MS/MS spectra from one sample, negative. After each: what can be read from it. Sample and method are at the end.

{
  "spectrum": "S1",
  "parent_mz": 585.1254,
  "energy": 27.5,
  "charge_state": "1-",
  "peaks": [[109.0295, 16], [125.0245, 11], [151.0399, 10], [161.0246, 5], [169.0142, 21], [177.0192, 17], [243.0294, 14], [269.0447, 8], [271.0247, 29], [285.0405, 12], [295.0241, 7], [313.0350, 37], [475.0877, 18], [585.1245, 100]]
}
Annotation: C28H25O14-; most likely C28H26O14 as [M-H]-. No structure assigned.
Annotated peaks: 585.1245 = precursor; 475.0877 = C22H19O12-; 313.0350 = C16H9O7-; 285.0405 = C15H9O6-; 269.0447 = C15H9O5-; 243.0294 = C13H7O5-; 177.0192 = C9H5O4-; 169.0142 = C7H5O5-; 161.0246 = C9H5O3-; 151.0399 = C8H7O3-; 125.0245 = C6H5O3-; 109.0295 = C6H5O2-

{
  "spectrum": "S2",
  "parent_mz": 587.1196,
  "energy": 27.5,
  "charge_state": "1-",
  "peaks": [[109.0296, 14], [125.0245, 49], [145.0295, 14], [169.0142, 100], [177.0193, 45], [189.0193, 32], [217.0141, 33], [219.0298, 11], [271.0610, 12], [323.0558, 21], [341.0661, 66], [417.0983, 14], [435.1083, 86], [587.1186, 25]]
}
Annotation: C31H23O12-; most likely C31H24O12 as [M-H]-. No structure assigned.
Annotated peaks: 587.1186 = precursor; 435.1083 = C24H19O8-; 417.0983 = C24H17O7-; 341.0661 = C18H13O7-; 323.0558 = C18H11O6-; 271.0610 = C15H11O5-; 219.0298 = C11H7O5-; 177.0193 = C9H5O4-; 169.0142 = C7H5O5-; 145.0295 = C9H5O2-; 125.0245 = C6H5O3-; 109.0296 = C6H5O2-

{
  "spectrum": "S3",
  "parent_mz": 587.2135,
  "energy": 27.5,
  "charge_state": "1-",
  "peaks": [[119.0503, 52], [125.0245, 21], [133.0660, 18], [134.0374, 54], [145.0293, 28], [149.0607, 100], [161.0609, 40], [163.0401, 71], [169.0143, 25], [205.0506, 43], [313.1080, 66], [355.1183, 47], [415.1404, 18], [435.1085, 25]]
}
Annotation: Composition C30H35O12-; not identified further.
Annotated peaks: 415.1404 = C22H23O8-; 355.1183 = C20H19O6-; 313.1080 = C18H17O5-; 205.0506 = C11H9O4-; 169.0143 = C7H5O5-; 163.0401 = C9H7O3-; 161.0609 = C10H9O2-; 149.0607 = C9H9O2-; 145.0293 = C9H5O2-; 134.0374 = C8H6O2-•; 133.0660 = C9H9O-; 125.0245 = C6H5O3-; 119.0503 = C8H7O-

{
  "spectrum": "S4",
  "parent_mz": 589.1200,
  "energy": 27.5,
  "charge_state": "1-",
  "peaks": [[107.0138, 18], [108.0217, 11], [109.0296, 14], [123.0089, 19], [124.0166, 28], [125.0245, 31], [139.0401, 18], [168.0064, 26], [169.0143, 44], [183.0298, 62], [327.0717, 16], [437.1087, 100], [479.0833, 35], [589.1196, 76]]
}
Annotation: C27H25O15-; most likely C27H26O15 as [M-H]-. No structure assigned.
Annotated peaks: 589.1196 = precursor; 479.0833 = C21H19O13-; 437.1087 = C20H21O11-; 327.0717 = C14H15O9-; 183.0298 = C8H7O5-; 169.0143 = C7H5O5-; 168.0064 = C7H4O5-•; 139.0401 = C7H7O3-; 125.0245 = C6H5O3-; 124.0166 = C6H4O3-•; 109.0296 = C6H5O2-; 108.0217 = C6H4O2-•

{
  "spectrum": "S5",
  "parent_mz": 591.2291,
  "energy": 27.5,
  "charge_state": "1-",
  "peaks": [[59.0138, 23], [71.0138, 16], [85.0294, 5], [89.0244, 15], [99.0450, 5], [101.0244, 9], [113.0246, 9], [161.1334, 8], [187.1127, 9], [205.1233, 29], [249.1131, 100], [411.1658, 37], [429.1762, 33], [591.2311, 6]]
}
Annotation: Composition C26H39O15-; not identified further.
Annotated peaks: 591.2311 = precursor; 429.1762 = C20H29O10-; 411.1658 = C20H27O9-; 249.1131 = C14H17O4-; 205.1233 = C13H17O2-; 187.1127 = C13H15O-; 161.1334 = C12H17-; 113.0246 = C5H5O3-; 101.0244 = C4H5O3-; 99.0450 = C5H7O2-; 89.0244 = C3H5O3-; 85.0294 = C4H5O2-; 71.0138 = C3H3O2-; 59.0138 = C2H3O2-

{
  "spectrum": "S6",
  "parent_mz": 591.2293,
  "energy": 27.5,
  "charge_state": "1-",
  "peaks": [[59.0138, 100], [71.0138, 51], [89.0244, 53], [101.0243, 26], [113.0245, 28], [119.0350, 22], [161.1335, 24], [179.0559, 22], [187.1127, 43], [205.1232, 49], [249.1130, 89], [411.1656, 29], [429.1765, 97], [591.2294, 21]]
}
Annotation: Composition C26H39O15-; not identified further.
Annotated peaks: 591.2294 = precursor; 429.1765 = C20H29O10-; 411.1656 = C20H27O9-; 249.1130 = C14H17O4-; 205.1232 = C13H17O2-; 187.1127 = C13H15O-; 179.0559 = C6H11O6-; 161.1335 = C12H17-; 119.0350 = C4H7O4-; 113.0245 = C5H5O3-; 101.0243 = C4H5O3-; 89.0244 = C3H5O3-; 71.0138 = C3H3O2-; 59.0138 = C2H3O2-

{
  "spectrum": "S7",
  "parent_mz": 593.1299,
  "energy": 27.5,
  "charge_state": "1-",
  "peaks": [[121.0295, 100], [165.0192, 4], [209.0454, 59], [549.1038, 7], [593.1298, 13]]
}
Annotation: C30H25O13-; most likely C30H26O13 as [M-H]-. No structure assigned.
Possible structures for C30H26O13 [M-H]- (probability): 29% O=C(O)c1ccc(C(=O)OCCOC(=O)c2ccc(C(=O)OCCOC(=O)c3ccc(C(=O)OCCO)cc3)cc2)cc1; 71% not listed
Annotated peaks: 593.1298 = precursor; 549.1038 = C28H21O12- loss of C2H4O; 209.0454 = C10H9O5-; 165.0192 = C8H5O4-; 121.0295 = C7H5O2-

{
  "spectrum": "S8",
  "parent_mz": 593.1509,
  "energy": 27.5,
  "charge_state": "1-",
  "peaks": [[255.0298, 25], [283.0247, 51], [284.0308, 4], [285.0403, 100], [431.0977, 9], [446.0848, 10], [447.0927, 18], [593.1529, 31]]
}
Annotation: [M-H]- of C27H30O15. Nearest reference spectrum Kaempferol-3-O-glucoside-7-O-rhamnoside, CC1OC(Oc2cc(O)c3c(=O)c(OC4OC(CO)C(O)C(O)C4O)c(-c4ccc(O)cc4)oc3c2)C(O)C(O)C1O; the fit is partial, so an isomer is as likely. Compound class: Phenylpropanoids and polyketides > Flavonoids. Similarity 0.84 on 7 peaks.
Annotated peaks: 593.1529 = precursor; 447.0927 = C21H19O11-; 431.0977 = C21H19O10-; 285.0403 = C15H9O6-

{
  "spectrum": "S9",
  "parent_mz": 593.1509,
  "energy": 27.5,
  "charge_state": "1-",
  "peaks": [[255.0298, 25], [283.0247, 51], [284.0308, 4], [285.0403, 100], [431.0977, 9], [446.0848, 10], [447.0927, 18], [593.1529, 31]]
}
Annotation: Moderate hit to Kaempferol-3-O-glucoside-7-O-rhamnoside, CC1OC(Oc2cc(O)c3c(=O)c(OC4OC(CO)C(O)C(O)C4O)c(-c4ccc(O)cc4)oc3c2)C(O)C(O)C1O; C27H30O15 as [M-H]-. The formula is firmer than the structure. Compound class: Phenylpropanoids and polyketides / Flavonoids. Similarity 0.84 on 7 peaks.
Annotated peaks: 593.1529 = precursor; 447.0927 = C21H19O11-; 431.0977 = C21H19O10-; 285.0403 = C15H9O6-

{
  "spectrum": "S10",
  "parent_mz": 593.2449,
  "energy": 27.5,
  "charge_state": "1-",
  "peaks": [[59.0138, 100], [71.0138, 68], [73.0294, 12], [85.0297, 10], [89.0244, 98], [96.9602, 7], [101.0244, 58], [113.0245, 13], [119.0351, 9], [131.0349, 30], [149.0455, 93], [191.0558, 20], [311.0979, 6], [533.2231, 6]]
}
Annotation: Composition C26H41O15-; not identified further.
Annotated peaks: 533.2231 = C24H37O13- loss of C2H4O2; 311.0979 = C11H19O10-; 191.0558 = C7H11O6-; 149.0455 = C5H9O5-; 131.0349 = C5H7O4-; 119.0351 = C4H7O4-; 113.0245 = C5H5O3-; 101.0244 = C4H5O3-; 89.0244 = C3H5O3-; 85.0297 = C4H5O2-; 73.0294 = C3H5O2-; 71.0138 = C3H3O2-; 59.0138 = C2H3O2-

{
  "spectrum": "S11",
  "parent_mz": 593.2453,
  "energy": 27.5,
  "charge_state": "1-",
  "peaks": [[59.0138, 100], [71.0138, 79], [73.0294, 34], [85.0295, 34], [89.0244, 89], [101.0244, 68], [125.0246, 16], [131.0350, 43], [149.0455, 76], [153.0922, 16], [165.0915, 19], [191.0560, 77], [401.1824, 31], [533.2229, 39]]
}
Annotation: Composition C26H41O15-; not identified further.
Annotated peaks: 533.2229 = C24H37O13- loss of C2H4O2; 401.1824 = C19H29O9-; 191.0560 = C7H11O6-; 165.0915 = C10H13O2-; 153.0922 = C9H13O2-; 149.0455 = C5H9O5-; 131.0350 = C5H7O4-; 125.0246 = C6H5O3-; 101.0244 = C4H5O3-; 89.0244 = C3H5O3-; 85.0295 = C4H5O2-; 73.0294 = C3H5O2-; 71.0138 = C3H3O2-; 59.0138 = C2H3O2-

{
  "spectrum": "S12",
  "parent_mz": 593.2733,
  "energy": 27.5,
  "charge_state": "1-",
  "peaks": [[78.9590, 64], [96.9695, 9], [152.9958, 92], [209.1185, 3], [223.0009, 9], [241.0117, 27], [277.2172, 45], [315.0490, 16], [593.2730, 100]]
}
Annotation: Lipid: LPI 18:3 (C27H47O12P, [M-H]-). The chain is known only by its carbons and double bonds.
Annotated peaks: 593.2730 = precursor; 315.0490 = C9H16O10P-; 277.2172 = C18H29O2-; 241.0117 = C6H10O8P-; 223.0009 = C6H8O7P-; 152.9958 = C3H6O5P-; 96.9695 = H2O4P-; 78.9590 = O3P-

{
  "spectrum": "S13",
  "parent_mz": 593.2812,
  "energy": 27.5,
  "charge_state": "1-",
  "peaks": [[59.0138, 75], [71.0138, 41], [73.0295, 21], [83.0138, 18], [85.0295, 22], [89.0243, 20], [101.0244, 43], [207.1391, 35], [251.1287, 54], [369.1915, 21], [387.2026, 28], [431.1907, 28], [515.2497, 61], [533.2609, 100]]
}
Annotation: Composition C27H45O14-; not identified further.
Annotated peaks: 533.2609 = C25H41O12- loss of C2H4O2; 515.2497 = C25H39O11- loss of C2H6O3; 387.2026 = C19H31O8-; 369.1915 = C19H29O7-; 251.1287 = C14H19O4-; 207.1391 = C13H19O2-; 101.0244 = C4H5O3-; 89.0243 = C3H5O3-; 85.0295 = C4H5O2-; 83.0138 = C4H3O2-; 73.0295 = C3H5O2-; 71.0138 = C3H3O2-; 59.0138 = C2H3O2-

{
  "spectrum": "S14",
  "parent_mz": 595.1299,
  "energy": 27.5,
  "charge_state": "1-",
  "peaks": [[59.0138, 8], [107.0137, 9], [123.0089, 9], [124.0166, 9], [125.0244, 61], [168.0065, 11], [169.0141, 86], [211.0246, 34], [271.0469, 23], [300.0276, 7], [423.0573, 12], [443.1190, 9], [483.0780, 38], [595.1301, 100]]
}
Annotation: C26H27O16-; most likely C26H28O16 as [M-H]-. No structure assigned.
Annotated peaks: 595.1301 = precursor; 483.0780 = C20H19O14-; 443.1190 = C19H23O12-; 423.0573 = C18H15O12-; 271.0469 = C11H11O8-; 211.0246 = C9H7O6-; 169.0141 = C7H5O5-; 168.0065 = C7H4O5-•; 125.0244 = C6H5O3-; 124.0166 = C6H4O3-•; 59.0138 = C2H3O2-

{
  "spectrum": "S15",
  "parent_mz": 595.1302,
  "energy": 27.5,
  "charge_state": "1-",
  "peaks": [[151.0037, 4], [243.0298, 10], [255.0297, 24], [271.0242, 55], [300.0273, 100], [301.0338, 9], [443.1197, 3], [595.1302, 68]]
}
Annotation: C26H27O16-; most likely C26H28O16 as [M-H]-. No structure assigned.
Possible structures for C26H28O16 [M-H]- (probability): 20% Quercetin 3-sambubioside, O=c1c(OC2OC(CO)C(O)C(O)C2OC2OCC(O)C(O)C2O)c(-c2ccc(O)c(O)c2)oc2cc(O)cc(O)c12; 10% O=c1c(OC2OC(CO)C(O)C(O)C2OC2OC(CO)C(O)C2O)c(-c2ccc(O)c(O)c2)oc2cc(O)cc(O)c12; 4% O=c1c(OC2OC(CO)C(O)C2OC2OC(CO)C(O)C(O)C2O)c(-c2ccc(O)c(O)c2)oc2cc(O)cc(O)c12; 66% not listed
Annotated peaks: 595.1302 = precursor; 300.0273 = C15H8O7-•; 243.0298 = C13H7O5-

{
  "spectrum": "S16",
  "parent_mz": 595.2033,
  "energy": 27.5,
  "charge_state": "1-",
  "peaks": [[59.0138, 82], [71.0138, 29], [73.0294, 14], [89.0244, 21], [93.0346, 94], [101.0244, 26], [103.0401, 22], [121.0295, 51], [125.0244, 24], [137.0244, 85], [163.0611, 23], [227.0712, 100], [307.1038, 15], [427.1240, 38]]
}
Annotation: C28H35O14-; most likely C26H32O12 as [M+CH3COO]-. No structure assigned.
Possible structures for C26H32O12 [M+CH3COO]- (probability): 18% CC1OC(OCC2OC(Oc3ccccc3C(=O)OCc3ccccc3)C(O)C(O)C2O)C(O)C(O)C1O (in silico); 82% not listed
Annotated peaks: 427.1240 = C19H23O11-; 307.1038 = C12H19O9-; 227.0712 = C14H11O3-; 163.0611 = C6H11O5-; 137.0244 = C7H5O3-; 125.0244 = C6H5O3-; 121.0295 = C7H5O2-; 103.0401 = C4H7O3-; 101.0244 = C4H5O3-; 93.0346 = C6H5O-; 89.0244 = C3H5O3-; 73.0294 = C3H5O2-; 71.0138 = C3H3O2-; 59.0138 = C2H3O2-

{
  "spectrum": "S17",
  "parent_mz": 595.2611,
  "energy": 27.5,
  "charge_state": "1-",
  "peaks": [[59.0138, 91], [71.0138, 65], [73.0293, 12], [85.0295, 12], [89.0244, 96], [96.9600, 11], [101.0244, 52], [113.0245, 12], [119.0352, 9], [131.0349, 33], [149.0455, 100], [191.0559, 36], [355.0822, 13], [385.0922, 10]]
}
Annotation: Composition C26H43O15-; not identified further.
Annotated peaks: 191.0559 = C7H11O6-; 149.0455 = C5H9O5-; 131.0349 = C5H7O4-; 119.0352 = C4H7O4-; 113.0245 = C5H5O3-; 101.0244 = C4H5O3-; 89.0244 = C3H5O3-; 85.0295 = C4H5O2-; 73.0293 = C3H5O2-; 71.0138 = C3H3O2-; 59.0138 = C2H3O2-

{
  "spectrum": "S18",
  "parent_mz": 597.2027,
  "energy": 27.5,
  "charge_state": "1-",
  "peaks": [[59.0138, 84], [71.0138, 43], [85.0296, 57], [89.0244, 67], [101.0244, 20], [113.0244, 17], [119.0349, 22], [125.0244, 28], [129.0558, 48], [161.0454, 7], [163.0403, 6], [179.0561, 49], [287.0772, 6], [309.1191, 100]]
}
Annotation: Best ion formula, uncertain: C24H37O17-.
Annotated peaks: 309.1191 = C12H21O9-; 287.0772 = C12H15O8-; 179.0561 = C6H11O6-; 163.0403 = C9H7O3-; 161.0454 = C6H9O5-; 129.0558 = C6H9O3-; 125.0244 = C6H5O3-; 119.0349 = C4H7O4-; 113.0244 = C5H5O3-; 101.0244 = C4H5O3-; 89.0244 = C3H5O3-; 85.0296 = C4H5O2-; 71.0138 = C3H3O2-; 59.0138 = C2H3O2-

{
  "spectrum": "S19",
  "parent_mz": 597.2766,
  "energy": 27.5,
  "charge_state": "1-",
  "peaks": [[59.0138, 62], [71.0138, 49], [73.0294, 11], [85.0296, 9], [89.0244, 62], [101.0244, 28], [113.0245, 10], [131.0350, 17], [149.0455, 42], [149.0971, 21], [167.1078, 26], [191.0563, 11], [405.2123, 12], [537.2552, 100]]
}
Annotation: Composition C26H45O15-; not identified further.
Annotated peaks: 537.2552 = C24H41O13- loss of C2H4O2; 405.2123 = C19H33O9-; 191.0563 = C7H11O6-; 167.1078 = C10H15O2-; 149.0971 = C10H13O-; 149.0455 = C5H9O5-; 131.0350 = C5H7O4-; 113.0245 = C5H5O3-; 101.0244 = C4H5O3-; 89.0244 = C3H5O3-; 85.0296 = C4H5O2-; 73.0294 = C3H5O2-; 71.0138 = C3H3O2-; 59.0138 = C2H3O2-

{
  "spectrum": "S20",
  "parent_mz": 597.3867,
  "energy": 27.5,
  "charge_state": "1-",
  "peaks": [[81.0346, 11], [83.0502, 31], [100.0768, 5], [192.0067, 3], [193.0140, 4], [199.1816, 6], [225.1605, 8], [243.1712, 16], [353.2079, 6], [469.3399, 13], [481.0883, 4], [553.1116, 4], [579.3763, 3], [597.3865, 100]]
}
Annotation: Composition C30H53N4O8-; not identified further. Likely class: Fatty Acyls.
Annotated peaks: 597.3865 = precursor; 579.3763 = C30H51N4O7- loss of H2O; 469.3399 = C24H45N4O5-; 353.2079 = C18H29N2O5-; 243.1712 = C12H23N2O3-; 225.1605 = C12H21N2O2-; 199.1816 = C11H23N2O-; 193.0140 = C9H5O5-; 100.0768 = C5H10NO-; 83.0502 = C5H7O-; 81.0346 = C5H5O-

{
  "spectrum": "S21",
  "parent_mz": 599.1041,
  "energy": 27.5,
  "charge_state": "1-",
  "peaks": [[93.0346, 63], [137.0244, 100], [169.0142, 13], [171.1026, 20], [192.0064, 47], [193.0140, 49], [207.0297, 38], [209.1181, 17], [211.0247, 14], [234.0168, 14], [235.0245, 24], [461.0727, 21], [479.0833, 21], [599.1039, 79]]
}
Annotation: C28H23O15-; most likely C28H24O15 as [M-H]-. No structure assigned.
Annotated peaks: 599.1039 = precursor; 479.0833 = C21H19O13-; 461.0727 = C21H17O12-; 235.0245 = C11H7O6-; 234.0168 = C11H6O6-•; 211.0247 = C9H7O6-; 207.0297 = C10H7O5-; 193.0140 = C9H5O5-; 169.0142 = C7H5O5-; 137.0244 = C7H5O3-; 93.0346 = C6H5O-

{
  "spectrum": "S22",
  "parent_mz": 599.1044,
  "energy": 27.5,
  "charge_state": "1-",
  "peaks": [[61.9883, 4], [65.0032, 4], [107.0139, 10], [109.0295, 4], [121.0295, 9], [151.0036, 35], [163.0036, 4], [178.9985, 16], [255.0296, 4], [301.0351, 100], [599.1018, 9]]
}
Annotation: [M-H]-, C28H24O15, CC1OC(Oc2c(-c3ccc(O)c(O)c3)oc3cc(O)cc(O)c3c2=O)C(OC(=O)c2cc(O)c(O)c(O)c2)C(O)C1O, 2''-O-Galloylquercitrin [level 2] Ambiguous: 3''-Galloylquercitrin (CC1OC(Oc2c(-c3ccc(O)c(O)c3)oc3cc(O)cc(O)c3c2=O)C(O)C(OC(=O)c2cc(O)c(O)c(O)c2)C1O) fits too. Belongs to Flavonoids.
Annotated peaks: 599.1018 = precursor; 301.0351 = C15H9O7-; 121.0295 = C7H5O2-; 109.0295 = C6H5O2-; 65.0032 = C4HO-

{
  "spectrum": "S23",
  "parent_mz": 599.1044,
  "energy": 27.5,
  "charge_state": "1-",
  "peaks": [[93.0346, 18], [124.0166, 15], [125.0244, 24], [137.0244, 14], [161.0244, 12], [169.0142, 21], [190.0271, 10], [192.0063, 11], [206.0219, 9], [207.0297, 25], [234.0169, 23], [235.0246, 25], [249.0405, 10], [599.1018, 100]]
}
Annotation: C28H23O15-; most likely C28H24O15 as [M-H]-. No structure assigned.
Possible structures for C28H24O15 [M-H]- (probability): 13% COc1c(O)cc2c(c1O)C1OC(COC(=O)c3ccc(O)cc3)C(O)C(OC(=O)c3cc(O)c(O)c(O)c3)C1OC2=O (in silico); 4% COc1c(O)cc2c(c1O)C1OC(COC(=O)c3cc(O)c(O)c(O)c3)C(O)C(OC(=O)c3ccc(O)cc3)C1OC2=O (in silico); 83% not listed
Annotated peaks: 599.1018 = precursor; 249.0405 = C12H9O6-; 235.0246 = C11H7O6-; 234.0169 = C11H6O6-•; 207.0297 = C10H7O5-; 206.0219 = C10H6O5-•; 190.0271 = C10H6O4-•; 169.0142 = C7H5O5-; 161.0244 = C9H5O3-; 137.0244 = C7H5O3-; 125.0244 = C6H5O3-; 124.0166 = C6H4O3-•; 93.0346 = C6H5O-

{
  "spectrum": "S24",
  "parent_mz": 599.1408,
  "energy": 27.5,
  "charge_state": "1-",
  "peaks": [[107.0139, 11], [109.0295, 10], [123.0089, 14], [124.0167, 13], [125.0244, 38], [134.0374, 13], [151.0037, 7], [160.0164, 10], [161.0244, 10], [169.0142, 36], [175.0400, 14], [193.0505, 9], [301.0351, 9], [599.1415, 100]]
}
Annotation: C29H27O14-; most likely C29H28O14 as [M-H]-. No structure assigned.
Annotated peaks: 599.1415 = precursor; 301.0351 = C15H9O7-; 193.0505 = C10H9O4-; 175.0400 = C10H7O3-; 169.0142 = C7H5O5-; 161.0244 = C9H5O3-; 134.0374 = C8H6O2-•; 125.0244 = C6H5O3-; 124.0167 = C6H4O3-•; 109.0295 = C6H5O2-

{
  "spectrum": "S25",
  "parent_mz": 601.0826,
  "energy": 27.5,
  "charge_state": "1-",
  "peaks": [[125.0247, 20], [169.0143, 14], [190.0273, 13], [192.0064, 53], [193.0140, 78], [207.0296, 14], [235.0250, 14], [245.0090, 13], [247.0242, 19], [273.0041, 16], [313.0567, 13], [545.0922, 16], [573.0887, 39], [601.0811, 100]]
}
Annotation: Best ion formula, uncertain: C27H21O16-.
Annotated peaks: 601.0811 = precursor; 573.0887 = C26H21O15- loss of CO; 545.0922 = C25H21O14- loss of C2O2; 313.0567 = C13H13O9-; 247.0242 = C12H7O6-; 235.0250 = C11H7O6-; 207.0296 = C10H7O5-; 193.0140 = C9H5O5-; 190.0273 = C10H6O4-•; 169.0143 = C7H5O5-; 125.0247 = C6H5O3-

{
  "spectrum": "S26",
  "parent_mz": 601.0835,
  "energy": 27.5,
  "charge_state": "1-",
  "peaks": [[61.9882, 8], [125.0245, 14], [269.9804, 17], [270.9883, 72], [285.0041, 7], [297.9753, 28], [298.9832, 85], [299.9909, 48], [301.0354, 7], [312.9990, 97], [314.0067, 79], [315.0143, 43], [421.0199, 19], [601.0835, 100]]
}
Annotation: C27H21O16-; most likely C27H22O16 as [M-H]-. No structure assigned.
Annotated peaks: 601.0835 = precursor; 301.0354 = C15H9O7-; 125.0245 = C6H5O3-

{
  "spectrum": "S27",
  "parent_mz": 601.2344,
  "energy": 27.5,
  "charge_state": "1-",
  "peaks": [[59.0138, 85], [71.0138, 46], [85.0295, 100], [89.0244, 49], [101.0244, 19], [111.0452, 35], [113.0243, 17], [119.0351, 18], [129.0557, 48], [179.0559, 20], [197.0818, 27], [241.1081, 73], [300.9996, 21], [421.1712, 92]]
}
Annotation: Composition C24H41O17-; not identified further. Likely class: Fatty Acyls.
Annotated peaks: 421.1712 = C18H29O11-; 241.1081 = C12H17O5-; 197.0818 = C10H13O4-; 179.0559 = C6H11O6-; 129.0557 = C6H9O3-; 119.0351 = C4H7O4-; 113.0243 = C5H5O3-; 111.0452 = C6H7O2-; 101.0244 = C4H5O3-; 89.0244 = C3H5O3-; 85.0295 = C4H5O2-; 71.0138 = C3H3O2-; 59.0138 = C2H3O2-

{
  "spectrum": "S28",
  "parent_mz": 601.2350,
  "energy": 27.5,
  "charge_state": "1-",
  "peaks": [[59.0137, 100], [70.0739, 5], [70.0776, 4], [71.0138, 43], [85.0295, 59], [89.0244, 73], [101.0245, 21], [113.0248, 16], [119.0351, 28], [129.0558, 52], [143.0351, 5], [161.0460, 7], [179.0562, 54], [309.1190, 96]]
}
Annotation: Composition C24H41O17-; not identified further.
Annotated peaks: 309.1190 = C12H21O9-; 179.0562 = C6H11O6-; 161.0460 = C6H9O5-; 143.0351 = C6H7O4-; 129.0558 = C6H9O3-; 119.0351 = C4H7O4-; 113.0248 = C5H5O3-; 101.0245 = C4H5O3-; 89.0244 = C3H5O3-; 85.0295 = C4H5O2-; 71.0138 = C3H3O2-; 59.0137 = C2H3O2-

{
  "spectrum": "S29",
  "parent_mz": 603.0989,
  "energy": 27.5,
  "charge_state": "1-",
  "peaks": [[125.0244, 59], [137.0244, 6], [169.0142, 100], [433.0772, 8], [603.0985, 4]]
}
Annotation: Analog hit: 1,2,6-Trigalloylglucose | O=C(OCC1OC(OC(=O)c2cc(O)c(O)c(O)c2)C(OC(=O)c2cc(O)c(O)c(O)c2)C(O)C1O)c1cc(O)c(O)c(O)c1 | [M-H]- | delta -31.9898 | -O2. (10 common, 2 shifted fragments) Formula C27H24O16, [M-H]-. Likely change: two oxygens fewer. The formula is firmer than the structure.
Annotated peaks: 603.0985 = precursor; 433.0772 = C20H17O11-; 169.0142 = C7H5O5-; 137.0244 = C7H5O3-; 125.0244 = C6H5O3-

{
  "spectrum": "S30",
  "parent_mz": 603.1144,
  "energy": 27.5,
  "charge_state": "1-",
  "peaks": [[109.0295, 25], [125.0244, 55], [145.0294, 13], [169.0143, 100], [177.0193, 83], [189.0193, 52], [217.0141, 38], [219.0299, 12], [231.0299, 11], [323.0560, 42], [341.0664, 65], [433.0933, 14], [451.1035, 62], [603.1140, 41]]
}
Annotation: C31H23O13-; most likely C31H24O13 as [M-H]-. No structure assigned.
Annotated peaks: 603.1140 = precursor; 451.1035 = C24H19O9-; 433.0933 = C24H17O8-; 341.0664 = C18H13O7-; 323.0560 = C18H11O6-; 231.0299 = C12H7O5-; 219.0299 = C11H7O5-; 177.0193 = C9H5O4-; 169.0143 = C7H5O5-; 145.0294 = C9H5O2-; 125.0244 = C6H5O3-; 109.0295 = C6H5O2-

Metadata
Organism listed for the study: Bergenia purpurascens
Acquired on: Q Exactive
Dataset: Reference metabolome of Bergenia purpurascens, several tissues, redundant spectra removed
